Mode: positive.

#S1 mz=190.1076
• 56.965 — 53
• 81.070 — 159 (C6H9+)
• 93.070 — 63 (C7H9+)
• 97.101 — 57 (C7H13+)
• 105.963 — 144
• 109.065 — 195 (C7H9O+)
• 111.044 — 105 (C6H7O2+)
• 113.964 — 65
• 116.966 — 82
• 121.065 — 43
• 121.966 — 73
• 127.075 — 195 (C7H11O2+)
• 137.018 — 69
• 137.060 — 999 (C8H9O2+)
• 139.982 — 139
• 146.023 — 51
• 148.977 — 62
• 153.031 — 49
• 155.070 — 401 (C8H11O3+)
• 167.977 — 207
• 168.036 — 187
• 173.081 — 994 (C8H13O4+)
• 181.050 — 66
Call: Likely formula C8H12O4 ([M+NH4]+, ion C8H16NO4+). Confidence 0.93. Retention time: 82 s.

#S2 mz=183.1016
• 71.049 — 158 (C4H7O+)
• 72.937 — 69
• 81.070 — 165 (C6H9+)
• 93.070 — 285 (C7H9+)
• 95.049 — 136 (C6H7O+)
• 95.086 — 382 (C7H11+)
• 97.065 — 313 (C6H9O+)
• 99.044 — 958 (C5H7O2+)
• 109.065 — 63 (C7H9O+)
• 109.101 — 199 (C8H13+)
• 113.964 — 549
• 119.086 — 200 (C9H11+)
• 123.044 — 71 (C7H7O2+)
• 123.080 — 682
• 125.060 — 999 (C7H9O2+)
• 127.075 — 197 (C7H11O2+)
• 131.974 — 245
• 133.028 — 399
• 137.060 — 141 (C8H9O2+)
• 137.096 — 575 (C9H13O+)
• 141.091 — 122 (C8H13O2+)
• 141.959 — 105
• 147.081 — 241 (C10H11O+)
• 155.107 — 334 (C9H15O2+)
• 159.969 — 126
• 165.055 — 130
• 165.091 — 777 (C10H13O2+)
• 183.102 — 566 (C10H15O3+ precursor)
Call: Ion formula C10H15O3+; adduct and structure open. Confidence 1.00. Retention time: 84 s.

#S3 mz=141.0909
• 55.018 — 139 (C3H3O+)
• 55.055 — 50 (C4H7+)
• 56.965 — 145
• 57.034 — 88 (C3H5O+)
• 67.055 — 139 (C5H7+)
• 71.050 — 102 (C4H7O+)
• 72.937 — 94
• 74.097 — 78
• 79.055 — 85 (C6H7+)
• 81.070 — 999 (C6H9+)
• 85.029 — 455 (C4H5O2+)
• 90.948 — 66
• 93.070 — 40 (C7H9+)
• 95.049 — 137 (C6H7O+)
• 95.086 — 768 (C7H11+)
• 97.065 — 964 (C6H9O+)
• 98.068 — 55
• 99.081 — 90 (C6H11O+)
• 100.024 — 45
• 113.096 — 75 (C7H13O+)
• 113.964 — 250
• 116.966 — 83
• 117.039 — 74
• 123.081 — 390
• 130.046 — 92
• 131.974 — 118
• 141.091 — 265 (C8H13O2+ precursor)
Call: Ion formula C8H13O2+; adduct and structure open. Confidence 1.00. Retention time: 87 s.

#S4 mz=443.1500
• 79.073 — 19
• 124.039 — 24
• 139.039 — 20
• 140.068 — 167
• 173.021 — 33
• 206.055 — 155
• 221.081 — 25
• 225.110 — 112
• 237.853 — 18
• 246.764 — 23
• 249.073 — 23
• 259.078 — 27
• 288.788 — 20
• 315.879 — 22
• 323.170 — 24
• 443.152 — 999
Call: Unassigned. Retention time: 88 s.

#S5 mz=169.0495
• 81.034 — 49 (C5H5O+)
• 95.086 — 73
• 109.029 — 309 (C6H5O2+)
• 111.044 — 46 (C6H7O2+)
• 123.081 — 134
• 126.031 — 207 (C6H6O3+•)
• 141.055 — 999 (C7H9O3+)
• 154.026 — 83
• 169.050 — 529 (C8H9O4+ precursor)
Call: Ion formula C8H9O4+; adduct and structure open. Confidence 1.00. Retention time: 88 s.

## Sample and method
Organism or sample type: Homo sapiens
Acquired on: Q Exactive
Preparation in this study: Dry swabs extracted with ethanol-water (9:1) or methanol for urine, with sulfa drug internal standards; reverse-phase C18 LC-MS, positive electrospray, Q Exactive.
This injection: extract: ethanol-water (9:1); method: C18 positive ESI, Q Exactive; clinical group: healthy; material: nasal cavity
Title: Amerindians UrbanizationGradient
Repository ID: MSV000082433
